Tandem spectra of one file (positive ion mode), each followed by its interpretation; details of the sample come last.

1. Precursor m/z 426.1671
103.039, 0.17 C4H7O3+
107.049, 0.20 C7H7O+
135.080, 0.73 C9H11O+
139.031, 0.20 C8H8Cl+
167.026, 1.00 C9H8ClO+
179.025, 0.19 C10H8ClO+
181.041, 0.10
191.026, 0.34 C11H8ClO+
223.111, 0.09
233.036, 0.07 C13H10ClO2+ (loss of C8H19NO4)
251.046, 0.08 C13H12ClO3+ (loss of C8H17NO3)
269.056, 0.06
301.098, 0.10 C18H18ClO2+ (loss of C3H11NO4)
313.099, 0.07 C19H18ClO2+ (loss of C2H11NO4)
What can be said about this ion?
Level 3: C21H25ClO6 | [M+NH4]+ | Dapagliflozin or isomer | C1(O)C(O)C(CO)OC(c2ccc(Cl)c(Cc3ccc(OCC)cc3)c2)C1O. Compound class: Organic oxygen compounds / Organooxygen compounds. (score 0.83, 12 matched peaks).

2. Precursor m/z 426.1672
103.039, 0.14 C4H7O3+
107.049, 0.34 C7H7O+
135.080, 0.54 C9H11O+
139.031, 0.45 C8H8Cl+
151.031, 0.09
153.010, 0.06
153.046, 0.05
165.047, 0.05
167.026, 1.00 C9H8ClO+
179.026, 0.20 C10H8ClO+
181.041, 0.10
191.026, 0.30 C11H8ClO+
223.111, 0.14
251.047, 0.05 C13H12ClO3+ (loss of C8H17NO3)
Annotation?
Tentative: Dapagliflozin (C21H25ClO6, [M+NH4]+), CCOc1ccc(Cc2cc(C3OC(CO)C(O)C(O)C3O)ccc2Cl)cc1, or a close isomer. Belongs to Organic oxygen compounds / Organooxygen compounds. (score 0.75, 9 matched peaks).

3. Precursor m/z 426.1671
103.039, 0.18 C4H7O3+
107.049, 0.17 C7H7O+
135.080, 0.77 C9H11O+
139.030, 0.17 C8H8Cl+
167.026, 1.00 C9H8ClO+
179.025, 0.17 C10H8ClO+
181.041, 0.10
191.025, 0.34 C11H8ClO+
215.776, 0.07
223.112, 0.06
251.046, 0.09
259.087, 0.06
269.057, 0.08
313.096, 0.06
What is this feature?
Tentative: Dapagliflozin (C21H25ClO6, [M+NH4]+), CCOc1ccc(Cc2cc(C3OC(CO)C(O)C(O)C3O)ccc2Cl)cc1, or a close isomer. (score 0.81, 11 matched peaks).

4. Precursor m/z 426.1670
91.054, 0.07
103.054, 0.62 C8H7+
107.049, 1.00 C7H7O+
115.054, 0.09
128.062, 0.09
132.057, 0.09
135.080, 0.14 C9H11O+
139.031, 0.84 C8H8Cl+
151.031, 0.24 C9H8Cl+
153.010, 0.07
167.026, 0.64 C9H8ClO+
191.026, 0.16 C11H8ClO+
195.080, 0.14
223.111, 0.07
Best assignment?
Formula C21H25ClO6, ion [M+NH4]+. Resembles Dapagliflozin (CCOc1ccc(Cc2cc(C3OC(CO)C(O)C(O)C3O)ccc2Cl)cc1) but not peak for peak; possibly an isomer. (Organic oxygen compounds / Organooxygen compounds). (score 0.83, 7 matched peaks).

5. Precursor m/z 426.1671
103.039, 0.14 C4H7O3+
107.049, 0.20 C7H7O+ hydroxybenzyl
135.080, 0.80 C9H11O+ (piece *Cc1ccc(OCC)cc1)
139.031, 0.19 C8H8Cl+
167.026, 1.00 C9H8ClO+
179.026, 0.22 C10H8ClO+
181.041, 0.09
191.026, 0.32 C11H8ClO+
215.769, 0.14
233.036, 0.08 C13H10ClO2+ (loss of C8H19NO4)
251.047, 0.12 C13H12ClO3+ (loss of C8H17NO3)
269.058, 0.10
301.100, 0.05
313.099, 0.05 C19H18ClO2+ (loss of C2H11NO4)
What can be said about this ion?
[M+NH4]+ of Dapagliflozin (C21H25ClO6); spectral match. CCOc1ccc(Cc2cc(C3OC(CO)C(O)C(O)C3O)ccc2Cl)cc1 Regioisomers cannot be ruled out by MS2. Class: Organic oxygen compounds > Organooxygen compounds. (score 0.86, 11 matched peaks).

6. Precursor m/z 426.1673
103.039, 0.10 C4H7O3+
107.049, 0.20 C7H7O+
113.938, 0.05
135.080, 0.89 C9H11O+
139.031, 0.30 C8H8Cl+
167.026, 1.00 C9H8ClO+
179.026, 0.23 C10H8ClO+
181.042, 0.05
191.025, 0.37 C11H8ClO+
215.769, 0.25
223.112, 0.07
251.047, 0.09 C13H12ClO3+ (loss of C8H17NO3)
304.249, 0.06
398.042, 0.05
What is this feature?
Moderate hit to Dapagliflozin, CCOc1ccc(Cc2cc(C3OC(CO)C(O)C(O)C3O)ccc2Cl)cc1; C21H25ClO6 as [M+NH4]+. The formula is firmer than the structure. (Organic oxygen compounds > Organooxygen compounds). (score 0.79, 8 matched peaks).

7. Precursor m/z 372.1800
114.100, 0.24
195.080, 0.27 C14H11O+ (loss of C7H15NO4)
211.076, 0.26 C14H11O2+ (loss of C7H15NO3)
235.073, 0.28
239.070, 0.32 C15H11O3+ (loss of C6H15NO2)
251.071, 0.26
255.101, 0.25 C16H15O3+ (loss of C5H11NO2)
267.065, 0.43
283.096, 1.00 C17H15O4+ (loss of C4H11NO)
299.098, 0.25
Identity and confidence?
Composition C21H26NO5+; not identified further.

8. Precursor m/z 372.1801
73.011, 0.13
75.984, 0.15
175.211, 0.13
220.034, 0.25
282.124, 0.24 C18H18O3+•
297.113, 1.00 C18H17O4+ (loss of C3H9NO)
298.120, 0.89 C18H18O4+•
301.108, 0.74
329.139, 0.17 C19H21O5+ (loss of C2H5N)
Which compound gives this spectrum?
Composition C21H26NO5+; not identified further.

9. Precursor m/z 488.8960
336.986, 0.01 C18H10BrO2+ (loss of C2HBrO3)
363.972, 0.01 C19H9BrO3+•
364.980, 0.03 C19H10BrO3+ (loss of CHBrO2)
381.983, 0.05 C19H11BrO4+•
408.970, 0.01
444.907, 0.02 C19H11Br2O3+ (loss of CO2)
488.896, 1.00 C20H11Br2O5+ (precursor)
What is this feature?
Level 2: 4',5'-Dibromofluorescein | C20H10Br2O5 | [M+H]+ | O=C1OC2(c3ccccc31)c1ccc(O)c(Br)c1Oc1c2ccc(O)c1Br. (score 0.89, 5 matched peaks).

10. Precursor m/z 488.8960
336.987, 0.01
363.971, 0.01
364.980, 0.02 C19H10BrO3+ (loss of CHBrO2)
381.983, 0.03 C19H11BrO4+•
444.905, 0.02
488.896, 1.00 C20H11Br2O5+ (precursor)
Annotation?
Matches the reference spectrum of 4',5'-Dibromofluorescein. Formula C20H10Br2O5, ion [M+H]+, structure O=C1OC2(c3ccccc31)c1ccc(O)c(Br)c1Oc1c2ccc(O)c1Br. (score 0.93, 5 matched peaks).

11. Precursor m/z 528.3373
53.039, 0.05 C4H5+
61.029, 0.11 C2H5O2+
69.034, 0.18 C4H5O+
85.028, 1.00 C4H5O2+
97.028, 0.21 C5H5O2+
99.044, 0.06 C5H7O2+
109.028, 0.05 C6H5O2+
127.039, 0.11 C6H7O3+
145.049, 0.08 C6H9O4+
304.253, 0.07
492.471, 0.05
What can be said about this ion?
C24H50NO11+; most likely C24H46O11 as [M+NH4]+. No structure assigned. Likely class: Fatty Acyls.

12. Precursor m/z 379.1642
82.065, 0.03 C5H8N+
125.071, 1.00 C6H9N2O+
178.078, 0.12 C14H10+•
179.085, 0.30 C14H11+
273.138, 0.03 C19H17N2+ (loss of C3H6O4)
291.086, 0.03
292.089, 0.09
301.134, 0.19 C20H17N2O+ (loss of C2H6O3)
334.127, 0.03
335.130, 0.25
What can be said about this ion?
Formula C22H22N2O4, ion [M+H]+. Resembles Ambrisentan (COC(c1ccccc1)(c1ccccc1)C(Oc1nc(C)cc(C)n1)C(=O)O) but not peak for peak; possibly an isomer. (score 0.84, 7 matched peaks).

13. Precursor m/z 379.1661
65.039, 0.04
82.065, 0.21 C5H8N+
92.049, 0.06
118.053, 0.04
125.071, 1.00 C6H9N2O+
178.078, 0.72 C14H10+•
179.085, 0.16 C14H11+
258.116, 0.03
267.093, 0.04
273.139, 0.04 C19H17N2+ (loss of C3H6O4)
291.086, 0.10
292.088, 0.36
333.115, 0.07
335.130, 0.12
Identity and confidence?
C22H22N2O4, [M+H]+: Ambrisentan or an isomer (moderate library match). COC(c1ccccc1)(c1ccccc1)C(Oc1nc(C)cc(C)n1)C(=O)O. (Benzenoids / Benzene and substituted derivatives).

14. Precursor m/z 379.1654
125.071, 1.00 C6H9N2O+ (piece *Oc1nc(C)cc(C)n1)
179.085, 0.23 C14H11+
301.133, 0.12 C20H17N2O+ (loss of C2H6O3)
303.149, 0.09 C20H19N2O+ (loss of C2H4O3)
329.128, 0.12 C21H17N2O2+ (loss of CH6O2)
335.130, 0.03
Best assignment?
[M+H]+ of Ambrisentan (C22H22N2O4); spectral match. COC(c1ccccc1)(c1ccccc1)C(Oc1nc(C)cc(C)n1)C(=O)O. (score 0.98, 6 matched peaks).

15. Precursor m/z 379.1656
125.071, 1.00 C6H9N2O+ (piece *Oc1nc(C)cc(C)n1)
178.077, 0.13 C14H10+•
179.085, 0.32 C14H11+
273.138, 0.04 C19H17N2+ (loss of C3H6O4)
292.088, 0.06
301.133, 0.23 C20H17N2O+ (loss of C2H6O3)
335.130, 0.16
What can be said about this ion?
Neutral formula C22H22N2O4 ([M+H]+); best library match Ambrisentan, SMILES COC(c1ccccc1)(c1ccccc1)C(Oc1nc(C)cc(C)n1)C(=O)O. A positional isomer or stereoisomer could give the same spectrum. (Benzenoids > Benzene and substituted derivatives). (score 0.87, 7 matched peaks).

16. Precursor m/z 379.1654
125.071, 1.00 C6H9N2O+ (piece *Oc1nc(C)cc(C)n1)
179.085, 0.23 C14H11+
301.133, 0.13 C20H17N2O+ (loss of C2H6O3)
303.148, 0.10 C20H19N2O+ (loss of C2H4O3)
329.129, 0.12 C21H17N2O2+ (loss of CH6O2)
Best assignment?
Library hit: Ambrisentan; C22H22N2O4; [M+H]+; COC(c1ccccc1)(c1ccccc1)C(Oc1nc(C)cc(C)n1)C(=O)O. A positional isomer or stereoisomer could give the same spectrum. (Benzenoids / Benzene and substituted derivatives). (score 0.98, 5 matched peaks).

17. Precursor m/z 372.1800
207.081, 0.54 C15H11O+ (loss of C6H15NO4)
208.088, 0.55 C15H12O+•
224.084, 0.45 C15H12O2+•
235.075, 0.42
236.083, 0.51 C16H12O2+•
251.071, 0.53
251.107, 0.78 C17H15O2+ (loss of C4H11NO3)
252.078, 0.56 C16H12O3+•
263.071, 0.33
267.101, 1.00 C17H15O3+ (loss of C4H11NO2)
279.064, 0.37
279.101, 0.19 C18H15O3+ (loss of C3H11NO2)
280.073, 0.41
295.097, 0.39 C18H15O4+ (loss of C3H11NO)
Which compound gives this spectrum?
Composition C21H26NO5+; not identified further.

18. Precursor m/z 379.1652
65.039, 0.03
82.065, 0.18 C5H8N+
92.049, 0.03
105.033, 0.03 C7H5O+
108.023, 0.03
125.071, 1.00 C6H9N2O+
178.078, 0.71 C14H10+•
179.085, 0.13 C14H11+
220.049, 0.04
267.092, 0.03
273.137, 0.03
291.085, 0.09
292.088, 0.31
335.128, 0.12
Identity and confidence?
Formula C22H22N2O4, ion [M+H]+. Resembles Ambrisentan (COC(c1ccccc1)(c1ccccc1)C(Oc1nc(C)cc(C)n1)C(=O)O) but not peak for peak; possibly an isomer. Compound class: Benzene and substituted derivatives. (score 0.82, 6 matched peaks).

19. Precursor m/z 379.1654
125.071, 1.00 C6H9N2O+ (piece *Oc1nc(C)cc(C)n1)
179.085, 0.21 C14H11+
301.133, 0.13 C20H17N2O+ (loss of C2H6O3)
303.150, 0.09 C20H19N2O+ (loss of C2H4O3)
304.242, 0.02
329.129, 0.12 C21H17N2O2+ (loss of CH6O2)
335.129, 0.06
Annotation?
[M+H]+ of Ambrisentan (C22H22N2O4); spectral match. c1(OC(C(=O)O)C(OC)(c2ccccc2)c2ccccc2)nc(C)cc(C)n1 Stereochemistry is not determined. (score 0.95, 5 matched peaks).

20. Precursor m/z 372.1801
74.073, 0.04
106.983, 0.04
178.810, 0.04
198.141, 0.05
211.260, 0.04
220.049, 0.04
266.129, 0.17 C18H18O2+•
282.124, 0.25 C18H18O3+•
294.087, 0.17
309.111, 0.60 C19H17O4+ (loss of C2H9NO)
310.120, 1.00 C19H18O4+•
313.107, 0.70 C18H17O5+ (loss of C3H9N)
326.114, 0.26 C19H18O5+•
341.138, 0.56 C20H21O5+ (loss of CH5N)
What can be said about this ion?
Composition C21H26NO5+; not identified further.

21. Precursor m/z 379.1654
72.977, 0.02
125.071, 1.00 C6H9N2O+
178.078, 0.13 C14H10+•
179.085, 0.31 C14H11+
216.093, 0.11
273.137, 0.03
292.089, 0.04
301.133, 0.15 C20H17N2O+ (loss of C2H6O3)
335.128, 0.15
Best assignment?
Level 3: C22H22N2O4 | [M+H]+ | Ambrisentan or isomer | COC(c1ccccc1)(c1ccccc1)C(Oc1nc(C)cc(C)n1)C(=O)O. (Benzenoids / Benzene and substituted derivatives). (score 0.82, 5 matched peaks).

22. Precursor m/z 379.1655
125.071, 1.00 C6H9N2O+ (piece *Oc1nc(C)cc(C)n1)
178.078, 0.02
179.085, 0.24 C14H11+
221.232, 0.02
301.133, 0.15 C20H17N2O+ (loss of C2H6O3)
303.150, 0.08 C20H19N2O+ (loss of C2H4O3)
304.266, 0.02
329.128, 0.13 C21H17N2O2+ (loss of CH6O2)
Identity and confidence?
[M+H]+ of Ambrisentan (C22H22N2O4); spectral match. COC(c1ccccc1)(c1ccccc1)C(Oc1nc(C)cc(C)n1)C(=O)O. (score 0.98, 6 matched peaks).

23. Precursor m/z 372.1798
180.889, 0.29
194.895, 0.30
195.080, 0.28 C14H11O+ (loss of C7H15NO4)
207.080, 0.31 C15H11O+ (loss of C6H15NO4)
208.088, 0.41 C15H12O+•
235.076, 0.38
239.069, 0.32 C15H11O3+ (loss of C6H15NO2)
239.108, 0.28
251.107, 0.44 C17H15O2+ (loss of C4H11NO3)
252.078, 0.42 C16H12O3+•
267.101, 1.00 C17H15O3+ (loss of C4H11NO2)
280.071, 0.39
295.097, 0.58 C18H15O4+ (loss of C3H11NO)
304.247, 0.39
Identity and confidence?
Composition C21H26NO5+; not identified further.

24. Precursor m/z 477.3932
67.054, 0.40 C5H7+
81.070, 0.50 C6H9+
91.054, 0.18 C7H7+
93.070, 0.46 C7H9+
95.086, 0.36 C7H11+
105.070, 0.38 C8H9+
107.085, 1.00 C8H11+
109.101, 0.16 C8H13+
119.086, 0.55 C9H11+
121.101, 0.16 C9H13+
133.101, 0.20 C10H13+
145.101, 0.19 C11H13+
147.117, 0.19 C11H15+
159.117, 0.16 C12H15+
What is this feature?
Composition C30H53O4+; not identified further.

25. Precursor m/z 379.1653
76.004, 0.03
125.071, 1.00 C6H9N2O+
178.078, 0.15 C14H10+•
179.085, 0.26 C14H11+
220.055, 0.04
273.139, 0.04 C19H17N2+ (loss of C3H6O4)
292.086, 0.03
301.134, 0.19 C20H17N2O+ (loss of C2H6O3)
335.129, 0.18
Annotation?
[M+H]+ of C22H22N2O4. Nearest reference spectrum Ambrisentan, c1ccccc1C(OC)(c1ccccc1)C(Oc1nc(C)cc(C)n1)C(=O)O; the fit is partial, so an isomer is as likely. Compound class: Benzene and substituted derivatives. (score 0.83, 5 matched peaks).

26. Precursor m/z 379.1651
90.934, 0.03
125.071, 1.00 C6H9N2O+ (piece *Oc1nc(C)cc(C)n1)
179.085, 0.19 C14H11+
192.020, 0.02
237.933, 0.02
301.134, 0.14 C20H17N2O+ (loss of C2H6O3)
303.149, 0.08 C20H19N2O+ (loss of C2H4O3)
329.129, 0.12 C21H17N2O2+ (loss of CH6O2)
What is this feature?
Ambrisentan, C22H22N2O4, [M+H]+, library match (level 2). SMILES COC(c1ccccc1)(c1ccccc1)C(Oc1nc(C)cc(C)n1)C(=O)O A positional isomer or stereoisomer could give the same spectrum. Class: Benzenoids / Benzene and substituted derivatives. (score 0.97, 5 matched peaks).

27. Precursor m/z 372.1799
220.062, 0.20
267.102, 0.15 C17H15O3+ (loss of C4H11NO2)
282.126, 0.73
302.200, 0.14
309.112, 0.66 C19H17O4+ (loss of C2H9NO)
310.120, 1.00 C19H18O4+•
313.107, 0.72 C18H17O5+ (loss of C3H9N)
341.138, 0.67 C20H21O5+ (loss of CH5N)
Identity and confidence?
Composition C21H26NO5+; not identified further.

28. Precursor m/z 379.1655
119.033, 0.03
125.071, 1.00 C6H9N2O+ (piece *Oc1nc(C)cc(C)n1)
129.003, 0.03
168.793, 0.03
175.823, 0.03
179.086, 0.21 C14H11+
220.054, 0.04
301.132, 0.12 C20H17N2O+ (loss of C2H6O3)
303.149, 0.11 C20H19N2O+ (loss of C2H4O3)
329.129, 0.07 C21H17N2O2+ (loss of CH6O2)
Best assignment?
Level 2: Ambrisentan | C22H22N2O4 | [M+H]+ | COC(c1ccccc1)(c1ccccc1)C(Oc1nc(C)cc(C)n1)C(=O)O. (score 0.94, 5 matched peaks).

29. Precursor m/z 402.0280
79.980, 0.14
165.038, 0.30 C6H10FO2S+
218.084, 0.10
227.050, 0.11
247.067, 0.13
253.053, 0.25 C15H10ClN2+ (loss of CH2F3NO2S)
267.073, 0.46
283.043, 0.24 C13H10ClF2N2O+ (loss of C3H2FNOS)
301.034, 1.00 C16H8ClF2N2+ (loss of H4FNO2S)
302.041, 0.41 C16H9ClF2N2+•
303.049, 0.21 C16H10ClF2N2+ (loss of H2FNO2S)
321.040, 0.26 C16H9ClF3N2+ (piece *c1ccc(-n2nc(C(F)(F)F)cc2-c2ccc(Cl)cc2)cc1)
334.031, 0.21 C16H9ClF2N2O2+•
382.020, 0.17
Annotation?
C16H11ClF3N3O2S, seen as [M+H]+; assigned to NS(=O)(=O)c1ccc(-n2nc(C(F)(F)F)cc2-c2ccc(Cl)cc2)cc1.
Possible structures for C16H11ClF3N3O2S [M+H]+ (probability): NS(=O)(=O)c1ccc(-n2nc(C(F)(F)F)cc2-c2ccc(Cl)cc2)cc1 0.93; none of these 0.07

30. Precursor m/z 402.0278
137.015, 0.01
216.107, 0.04
303.049, 0.03 C16H10ClF2N2+ (loss of H2FNO2S)
320.032, 0.03
321.040, 0.04 C16H9ClF3N2+ (piece *c1ccc(-n2nc(C(F)(F)F)cc2-c2ccc(Cl)cc2)cc1)
322.048, 0.10 C16H10ClF3N2+•
323.056, 0.22 C16H11ClF3N2+ (piece *c1ccc(-n2nc(C(F)(F)F)cc2-c2ccc(Cl)cc2)cc1)
337.033, 0.01
352.021, 0.04
382.022, 0.39 C16H11ClF2N3O2S+ (loss of HF)
402.028, 1.00 C16H12ClF3N3O2S+ (precursor)
Which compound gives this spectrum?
C16H11ClF3N3O2S, seen as [M+H]+; assigned to NS(=O)(=O)c1ccc(-n2nc(C(F)(F)F)cc2-c2ccc(Cl)cc2)cc1. Likely class: Azoles.
Possible structures for C16H11ClF3N3O2S [M+H]+ (probability): NS(=O)(=O)c1ccc(-n2nc(C(F)(F)F)cc2-c2ccc(Cl)cc2)cc1 0.99; none of these 0.01

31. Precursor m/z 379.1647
64.965, 0.05
125.071, 1.00 C6H9N2O+ (piece *Oc1nc(C)cc(C)n1)
129.826, 0.06
174.830, 0.05
179.085, 0.26 C14H11+
186.071, 0.05
220.065, 0.11
301.135, 0.06
303.147, 0.06
329.128, 0.08 C21H17N2O2+ (loss of CH6O2)
Best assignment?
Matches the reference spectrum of Ambrisentan. Formula C22H22N2O4, ion [M+H]+, structure COC(c1ccccc1)(c1ccccc1)C(Oc1nc(C)cc(C)n1)C(=O)O. Stereochemistry is not determined. (Benzenoids / Benzene and substituted derivatives). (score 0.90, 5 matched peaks).

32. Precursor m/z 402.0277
216.224, 0.07
216.248, 0.04
234.953, 0.03
301.032, 0.03
302.042, 0.08
303.048, 0.14 C16H10ClF2N2+ (loss of H2FNO2S)
320.030, 0.04
321.040, 0.15 C16H9ClF3N2+ (piece *c1ccc(-n2nc(C(F)(F)F)cc2-c2ccc(Cl)cc2)cc1)
322.047, 0.25
323.055, 0.41 C16H11ClF3N2+ (piece *c1ccc(-n2nc(C(F)(F)F)cc2-c2ccc(Cl)cc2)cc1)
345.134, 0.04
352.022, 0.11 C16H8ClF3N2O2+•
382.022, 1.00 C16H11ClF2N3O2S+ (loss of HF)
402.028, 0.79 C16H12ClF3N3O2S+ (precursor)
Identity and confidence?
C16H11ClF3N3O2S, seen as [M+H]+; assigned to NS(=O)(=O)c1ccc(-n2nc(C(F)(F)F)cc2-c2ccc(Cl)cc2)cc1. Likely class: Azoles.
Possible structures for C16H11ClF3N3O2S [M+H]+ (probability): NS(=O)(=O)c1ccc(-n2nc(C(F)(F)F)cc2-c2ccc(Cl)cc2)cc1 0.99; none of these 0.01

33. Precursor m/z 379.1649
125.071, 1.00 C6H9N2O+ (piece *Oc1nc(C)cc(C)n1)
179.085, 0.35 C14H11+
216.000, 0.51
265.108, 0.08
What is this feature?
C22H22N2O4, seen as [M+H]+; assigned to Ambrisentan, COC(c1ccccc1)(c1ccccc1)C(Oc1nc(C)cc(C)n1)C(=O)O. Likely class: Benzene and substituted derivatives.
Possible structures for C22H22N2O4 [M+H]+ (probability): Ambrisentan, COC(c1ccccc1)(c1ccccc1)C(Oc1nc(C)cc(C)n1)C(=O)O 0.96; none of these 0.04
